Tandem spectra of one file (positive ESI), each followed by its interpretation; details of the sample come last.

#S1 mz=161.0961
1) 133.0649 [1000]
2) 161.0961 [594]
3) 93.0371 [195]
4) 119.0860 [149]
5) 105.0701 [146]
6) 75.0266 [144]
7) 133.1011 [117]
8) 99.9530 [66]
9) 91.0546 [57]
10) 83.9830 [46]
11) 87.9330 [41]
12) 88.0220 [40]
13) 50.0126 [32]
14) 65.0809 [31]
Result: Composition C11H13O+; not identified further. Confidence 1.00. Eluted at 6 s.
Peak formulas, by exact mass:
  161.0961 C11H13O+ (precursor)
  133.1011 C10H13+ (CO lost)
  133.0649 C9H9O+ (C2H4 lost)
  119.0860 C9H11+ (C2H2O lost)
  105.0701 C8H9+ (C3H4O lost)
  91.0546 C7H7+ (C4H6O lost)

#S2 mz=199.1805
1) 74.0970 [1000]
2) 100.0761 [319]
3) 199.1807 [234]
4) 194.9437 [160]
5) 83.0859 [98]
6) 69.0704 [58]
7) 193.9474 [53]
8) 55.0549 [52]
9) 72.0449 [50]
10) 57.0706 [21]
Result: Ion C11H23N2O+, likely [M+H]+ of C11H22N2O; structure open. Class: Organic carbonic acids and derivatives. Confidence 0.95. Eluted at 41 s.
Chance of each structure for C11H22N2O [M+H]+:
  3-cyclohexyl-1,1-diethylurea, CCN(CC)C(=O)NC1CCCCC1, p=0.20
  something else, p=0.80
Peak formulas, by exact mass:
  199.1807 C11H23N2O+ (precursor)
  100.0761 C5H10NO+ (C6H13N lost)
  83.0859 C6H11+ (C5H12N2O lost)
  74.0970 C4H12N+ (C7H11NO lost)
  72.0449 C3H6NO+ (C8H17N lost)
  69.0704 C5H9+ (C6H14N2O lost)
  55.0549 C4H7+ (C7H16N2O lost)

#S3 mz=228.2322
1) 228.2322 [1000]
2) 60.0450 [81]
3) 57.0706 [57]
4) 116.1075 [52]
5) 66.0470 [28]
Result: Ion C14H30NO+, likely [M+H]+ of C14H29NO; structure open. Confidence 0.94. Eluted at 66 s.
Chance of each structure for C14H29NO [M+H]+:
  Tetradecanamide, CCCCCCCCCCCCCC(N)=O, p=0.44
  N-dodecylacetamide, CCCCCCCCCCCCNC(C)=O, p=0.05
  something else, p=0.51
Peak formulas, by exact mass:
  228.2322 C14H30NO+ (precursor)
  116.1075 C6H14NO+ (C8H16 lost)
  60.0450 C2H6NO+ (C12H24 lost)
  57.0706 C4H9+ (C10H21NO lost)

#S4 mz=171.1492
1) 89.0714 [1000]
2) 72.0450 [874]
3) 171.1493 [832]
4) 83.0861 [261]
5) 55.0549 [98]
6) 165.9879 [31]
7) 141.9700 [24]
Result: Ion C9H19N2O+, likely [M+H]+ of C9H18N2O; structure open. Confidence 0.90. Eluted at 69 s.
Chance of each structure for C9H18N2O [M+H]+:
  3-Cyclohexyl-1,1-dimethylurea, CN(C)C(=O)NC1CCCCC1, p=0.28
  something else, p=0.72
Peak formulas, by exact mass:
  171.1493 C9H19N2O+ (precursor)
  89.0714 C3H9N2O+ (C6H10 lost)
  83.0861 C6H11+ (C3H8N2O lost)
  72.0450 C3H6NO+ (C6H13N lost)
  55.0549 C4H7+ (C5H12N2O lost)

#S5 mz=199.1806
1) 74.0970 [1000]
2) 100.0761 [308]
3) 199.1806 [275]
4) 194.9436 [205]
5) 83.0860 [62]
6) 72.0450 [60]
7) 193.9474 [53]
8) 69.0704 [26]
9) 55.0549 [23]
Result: Ion C11H23N2O+, likely [M+H]+ of C11H22N2O; structure open. Class: Organic carbonic acids and derivatives. Confidence 0.94. Eluted at 92 s.
Chance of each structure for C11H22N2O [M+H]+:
  3-cyclohexyl-1,1-diethylurea, CCN(CC)C(=O)NC1CCCCC1, p=0.20
  something else, p=0.80
Peak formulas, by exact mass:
  199.1806 C11H23N2O+ (precursor)
  100.0761 C5H10NO+ (C6H13N lost)
  83.0860 C6H11+ (C5H12N2O lost)
  74.0970 C4H12N+ (C7H11NO lost)
  72.0450 C3H6NO+ (C8H17N lost)

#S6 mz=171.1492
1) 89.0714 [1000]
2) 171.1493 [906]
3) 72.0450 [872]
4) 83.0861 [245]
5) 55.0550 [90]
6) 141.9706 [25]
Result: Ion C9H19N2O+, likely [M+H]+ of C9H18N2O; structure open. Confidence 0.90. Eluted at 131 s.
Chance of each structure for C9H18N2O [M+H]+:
  3-Cyclohexyl-1,1-dimethylurea, CN(C)C(=O)NC1CCCCC1, p=0.28
  something else, p=0.72
Peak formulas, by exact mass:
  171.1493 C9H19N2O+ (precursor)
  89.0714 C3H9N2O+ (C6H10 lost)
  83.0861 C6H11+ (C3H8N2O lost)
  72.0450 C3H6NO+ (C6H13N lost)
  55.0550 C4H7+ (C5H12N2O lost)

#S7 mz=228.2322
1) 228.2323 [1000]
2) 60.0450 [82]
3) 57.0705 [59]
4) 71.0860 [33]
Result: Ion C14H30NO+, likely [M+H]+ of C14H29NO; structure open. Confidence 0.92. Eluted at 139 s.
Chance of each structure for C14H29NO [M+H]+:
  N-dodecylacetamide, CCCCCCCCCCCCNC(C)=O, p=0.48
  something else, p=0.52
Peak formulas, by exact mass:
  228.2323 C14H30NO+ (precursor)
  71.0860 C5H11+ (C9H19NO lost)
  60.0450 C2H6NO+ (C12H24 lost)
  57.0705 C4H9+ (C10H21NO lost)

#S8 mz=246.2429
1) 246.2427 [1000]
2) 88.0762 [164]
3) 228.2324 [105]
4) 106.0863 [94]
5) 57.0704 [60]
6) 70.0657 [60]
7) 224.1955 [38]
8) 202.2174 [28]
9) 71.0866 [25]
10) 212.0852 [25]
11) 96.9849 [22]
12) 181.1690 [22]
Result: Composition C14H32NO2+; not identified further. Confidence 1.00. Eluted at 432 s.
Peak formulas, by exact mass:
  246.2427 C14H32NO2+ (precursor)
  228.2324 C14H30NO+ (H2O lost)
  202.2174 C12H28NO+ (C2H4O lost)
  71.0866 C5H11+ (C9H21NO2 lost)
  57.0704 C4H9+ (C10H23NO2 lost)

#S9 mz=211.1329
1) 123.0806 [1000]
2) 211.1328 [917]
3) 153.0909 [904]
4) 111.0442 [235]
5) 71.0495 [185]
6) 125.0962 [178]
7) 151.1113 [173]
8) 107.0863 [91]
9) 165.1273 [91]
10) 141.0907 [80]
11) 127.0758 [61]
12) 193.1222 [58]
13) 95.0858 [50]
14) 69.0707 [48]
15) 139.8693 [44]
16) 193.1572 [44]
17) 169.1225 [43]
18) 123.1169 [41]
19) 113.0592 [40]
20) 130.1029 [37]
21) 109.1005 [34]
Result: Composition C12H19O3+; not identified further. Confidence 1.00. Eluted at 472 s.
Peak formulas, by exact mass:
  211.1328 C12H19O3+ (precursor)
  193.1222 C12H17O2+ (H2O lost)
  169.1225 C10H17O2+ (C2H2O lost)
  165.1273 C11H17O+ (CH2O2 lost)
  153.0909 C9H13O2+ (C3H6O lost)
  151.1113 C10H15O+ (C2H4O2 lost)
  141.0907 C8H13O2+ (C4H6O lost)
  127.0758 C7H11O2+ (C5H8O lost)
  125.0962 C8H13O+ (C4H6O2 lost)
  123.1169 C9H15+ (C3H4O3 lost)
  123.0806 C8H11O+ (C4H8O2 lost)
  111.0442 C6H7O2+ (C6H12O lost)
  107.0863 C8H11+ (C4H8O3 lost)
  95.0858 C7H11+ (C5H8O3 lost)
  71.0495 C4H7O+ (C8H12O2 lost)
  69.0707 C5H9+ (C7H10O3 lost)

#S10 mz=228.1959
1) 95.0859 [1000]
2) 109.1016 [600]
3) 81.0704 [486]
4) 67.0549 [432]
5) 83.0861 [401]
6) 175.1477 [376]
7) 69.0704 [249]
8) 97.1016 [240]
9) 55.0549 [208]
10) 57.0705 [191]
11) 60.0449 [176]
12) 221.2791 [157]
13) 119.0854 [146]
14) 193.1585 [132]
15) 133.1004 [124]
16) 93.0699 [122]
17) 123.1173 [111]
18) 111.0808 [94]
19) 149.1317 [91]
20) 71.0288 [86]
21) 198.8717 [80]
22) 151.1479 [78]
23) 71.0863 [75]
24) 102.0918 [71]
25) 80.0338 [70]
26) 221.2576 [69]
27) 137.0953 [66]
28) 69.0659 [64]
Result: Composition C13H26NO2+; not identified further. Confidence 1.00. Eluted at 563 s.
Peak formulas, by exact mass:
  193.1585 C13H21O+ (H2O + NH3 lost)
  175.1477 C13H19+ (2 H2O + NH3 lost)
  151.1479 C11H19+ (C2H7NO2 lost)
  123.1173 C9H15+ (C4H11NO2 lost)
  119.0854 C9H11+ (C4H15NO2 lost)
  111.0808 C7H11O+ (C6H15NO lost)
  109.1016 C8H13+ (C5H13NO2 lost)
  97.1016 C7H13+ (C6H13NO2 lost)
  95.0859 C7H11+ (C6H15NO2 lost)
  93.0699 C7H9+ (C6H17NO2 lost)
  83.0861 C6H11+ (C7H15NO2 lost)
  81.0704 C6H9+ (C7H17NO2 lost)
  71.0863 C5H11+ (C8H15NO2 lost)
  69.0704 C5H9+ (C8H17NO2 lost)
  67.0549 C5H7+ (C8H19NO2 lost)
  57.0705 C4H9+ (C9H17NO2 lost)
  55.0549 C4H7+ (C9H19NO2 lost)

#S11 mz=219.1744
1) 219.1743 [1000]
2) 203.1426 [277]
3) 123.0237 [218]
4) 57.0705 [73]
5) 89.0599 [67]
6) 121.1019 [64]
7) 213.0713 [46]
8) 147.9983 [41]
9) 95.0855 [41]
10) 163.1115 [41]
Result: Composition C15H23O+; not identified further. Confidence 0.97. Eluted at 670 s.
Peak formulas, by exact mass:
  219.1743 C15H23O+ (precursor)
  203.1426 C14H19O+ (CH4 lost)
  163.1115 C11H15O+ (C4H8 lost)
  121.1019 C9H13+ (C6H10O lost)
  95.0855 C7H11+ (C8H12O lost)
  57.0705 C4H9+ (C11H14O lost)

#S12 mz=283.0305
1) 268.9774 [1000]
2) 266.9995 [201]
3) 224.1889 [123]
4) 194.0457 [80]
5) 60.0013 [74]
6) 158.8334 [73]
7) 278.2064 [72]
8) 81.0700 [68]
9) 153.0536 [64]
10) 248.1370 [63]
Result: Not annotated. Eluted at 678 s.

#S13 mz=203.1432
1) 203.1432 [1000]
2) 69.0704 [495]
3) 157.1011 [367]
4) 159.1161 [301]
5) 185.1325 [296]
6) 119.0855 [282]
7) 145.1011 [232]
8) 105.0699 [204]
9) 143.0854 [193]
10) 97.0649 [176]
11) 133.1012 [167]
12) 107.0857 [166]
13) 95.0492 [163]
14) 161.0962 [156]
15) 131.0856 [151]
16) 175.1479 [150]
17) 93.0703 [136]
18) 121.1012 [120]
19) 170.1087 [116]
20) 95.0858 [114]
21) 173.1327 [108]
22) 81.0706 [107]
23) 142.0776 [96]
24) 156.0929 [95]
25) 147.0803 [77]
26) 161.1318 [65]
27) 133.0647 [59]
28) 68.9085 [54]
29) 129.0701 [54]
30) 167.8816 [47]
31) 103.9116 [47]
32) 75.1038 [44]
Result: Composition C14H19O+; not identified further. Possibly formed in the source. Confidence 1.00. Eluted at 684 s.
Peak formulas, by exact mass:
  203.1432 C14H19O+ (precursor)
  185.1325 C14H17+ (H2O lost)
  175.1479 C13H19+ (CO lost)
  173.1327 C13H17+ (CH2O lost)
  170.1087 C13H14+•
  161.0962 C11H13O+ (C3H6 lost)
  157.1011 C12H13+ (C2H6O lost)
  156.0929 C12H12+•
  147.0803 C10H11O+ (C4H8 lost)
  145.1011 C11H13+ (C3H6O lost)
  143.0854 C11H11+ (C3H8O lost)
  142.0776 C11H10+•
  133.1012 C10H13+ (C4H6O lost)
  133.0647 C9H9O+ (C5H10 lost)
  131.0856 C10H11+ (C4H8O lost)
  129.0701 C10H9+ (C4H10O lost)
  121.1012 C9H13+ (C5H6O lost)
  119.0855 C9H11+ (C5H8O lost)
  107.0857 C8H11+ (C6H8O lost)
  105.0699 C8H9+ (C6H10O lost)
  97.0649 C6H9O+ (C8H10 lost)
  95.0858 C7H11+ (C7H8O lost)
  95.0492 C6H7O+ (C8H12 lost)
  93.0703 C7H9+ (C7H10O lost)
  81.0706 C6H9+ (C8H10O lost)
  69.0704 C5H9+ (C9H10O lost)

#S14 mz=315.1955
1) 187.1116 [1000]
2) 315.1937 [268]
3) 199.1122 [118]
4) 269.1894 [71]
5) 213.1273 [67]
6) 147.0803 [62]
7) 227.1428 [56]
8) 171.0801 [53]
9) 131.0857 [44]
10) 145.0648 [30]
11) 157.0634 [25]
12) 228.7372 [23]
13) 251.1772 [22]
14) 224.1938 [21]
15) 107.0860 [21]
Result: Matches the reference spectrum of 1,4a-dimethyl-9-oxo-7-propan-2-yl-3,4,10,10a-tetrahydro-2H-phenanthrene-1-carboxylic acid. Formula C20H26O3, ion [M+H]+, structure CC(C)c1ccc2c(c1)C(=O)CC1C(C)(C(=O)O)CCCC21C. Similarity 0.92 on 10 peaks. Eluted at 687 s.
Peak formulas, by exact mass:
  315.1937 C20H27O3+ (precursor)
  227.1428 C16H19O+ (C4H8O2 lost)
  213.1273 C15H17O+ (C5H10O2 lost)
  199.1122 C14H15O+ (C6H12O2 lost)
  187.1116 C13H15O+ (C7H12O2 lost)
  171.0801 C12H11O+ (C8H16O2 lost)
  147.0803 C10H11O+ (C10H16O2 lost)
  145.0648 C10H9O+ (C10H18O2 lost)
  131.0857 C10H11+ (C10H16O3 lost)

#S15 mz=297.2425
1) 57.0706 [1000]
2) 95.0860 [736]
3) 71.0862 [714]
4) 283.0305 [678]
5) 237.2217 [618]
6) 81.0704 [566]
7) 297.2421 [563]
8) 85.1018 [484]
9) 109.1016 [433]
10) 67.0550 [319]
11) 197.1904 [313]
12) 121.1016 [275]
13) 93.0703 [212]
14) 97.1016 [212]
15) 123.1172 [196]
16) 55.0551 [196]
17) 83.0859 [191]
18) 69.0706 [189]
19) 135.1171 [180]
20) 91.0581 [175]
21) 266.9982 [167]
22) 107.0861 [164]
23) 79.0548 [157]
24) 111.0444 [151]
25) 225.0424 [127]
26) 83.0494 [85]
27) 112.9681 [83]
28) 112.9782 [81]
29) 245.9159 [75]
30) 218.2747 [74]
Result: Composition C18H33O3+; not identified further. Confidence 1.00. Eluted at 713 s.
Peak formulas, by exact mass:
  297.2421 C18H33O3+ (precursor)
  237.2217 C16H29O+ (C2H4O2 lost)
  197.1904 C13H25O+ (C5H8O2 lost)
  135.1171 C10H15+ (C8H18O3 lost)
  123.1172 C9H15+ (C9H18O3 lost)
  121.1016 C9H13+ (C9H20O3 lost)
  111.0444 C6H7O2+ (C12H26O lost)
  109.1016 C8H13+ (C10H20O3 lost)
  107.0861 C8H11+ (C10H22O3 lost)
  97.1016 C7H13+
  95.0860 C7H11+
  93.0703 C7H9+
  85.1018 C6H13+
  83.0859 C6H11+
  83.0494 C5H7O+
  81.0704 C6H9+
  79.0548 C6H7+
  71.0862 C5H11+
  69.0706 C5H9+
  67.0550 C5H7+
  57.0706 C4H9+
  55.0551 C4H7+

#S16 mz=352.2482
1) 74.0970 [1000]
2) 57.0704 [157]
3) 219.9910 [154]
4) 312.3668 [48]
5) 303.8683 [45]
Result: Composition C20H34NO4+; not identified further. Confidence 0.96. Eluted at 715 s.
Peak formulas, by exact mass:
  74.0970 C4H12N+
  57.0704 C4H9+

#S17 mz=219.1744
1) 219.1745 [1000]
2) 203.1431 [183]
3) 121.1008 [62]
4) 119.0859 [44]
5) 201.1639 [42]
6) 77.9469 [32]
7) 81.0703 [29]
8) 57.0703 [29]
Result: Composition C15H23O+; not identified further. Confidence 1.00. Eluted at 715 s.
Chance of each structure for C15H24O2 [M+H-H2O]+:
  3,5-Di-tert-butyl-4-hydroxybenzyl alcohol, CC(C)(C)c1cc(CO)cc(C(C)(C)C)c1O, p=0.30
  something else, p=0.70
Peak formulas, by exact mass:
  219.1745 C15H23O+ (precursor)
  203.1431 C14H19O+ (CH4 lost)
  201.1639 C15H21+ (H2O lost)
  121.1008 C9H13+ (C6H10O lost)
  119.0859 C9H11+ (C6H12O lost)
  81.0703 C6H9+ (C9H14O lost)
  57.0703 C4H9+ (C11H14O lost)

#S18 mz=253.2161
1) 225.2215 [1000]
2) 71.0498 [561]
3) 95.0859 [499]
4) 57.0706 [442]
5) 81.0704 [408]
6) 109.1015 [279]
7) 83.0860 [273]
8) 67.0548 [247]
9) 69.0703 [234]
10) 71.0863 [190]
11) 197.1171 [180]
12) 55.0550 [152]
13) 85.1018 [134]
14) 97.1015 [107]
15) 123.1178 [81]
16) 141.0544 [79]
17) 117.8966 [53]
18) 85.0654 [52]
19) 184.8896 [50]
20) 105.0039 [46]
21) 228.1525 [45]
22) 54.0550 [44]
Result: Composition C16H29O2+; not identified further. Class: Fatty Acyls. Confidence 1.00. Eluted at 721 s.
Peak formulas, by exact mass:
  225.2215 C15H29O+ (CO lost)
  123.1178 C9H15+ (C7H14O2 lost)
  109.1015 C8H13+ (C8H16O2 lost)
  97.1015 C7H13+ (C9H16O2 lost)
  95.0859 C7H11+ (C9H18O2 lost)
  85.1018 C6H13+ (C10H16O2 lost)
  85.0654 C5H9O+ (C11H20O lost)
  83.0860 C6H11+ (C10H18O2 lost)
  81.0704 C6H9+ (C10H20O2 lost)
  71.0863 C5H11+ (C11H18O2 lost)
  71.0498 C4H7O+ (C12H22O lost)
  69.0703 C5H9+ (C11H20O2 lost)
  67.0548 C5H7+ (C11H22O2 lost)
  57.0706 C4H9+ (C12H20O2 lost)
  55.0550 C4H7+ (C12H22O2 lost)

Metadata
Organism or sample type: Scytonema hofmannii PCC 7110
Acquired on: Q Exactive HF
Study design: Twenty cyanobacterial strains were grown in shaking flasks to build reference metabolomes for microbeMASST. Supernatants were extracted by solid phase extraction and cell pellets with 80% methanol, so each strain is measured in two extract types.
Extract: solid phase extraction
Setting: shaking flask culture
Material: culture supernatant
Dataset: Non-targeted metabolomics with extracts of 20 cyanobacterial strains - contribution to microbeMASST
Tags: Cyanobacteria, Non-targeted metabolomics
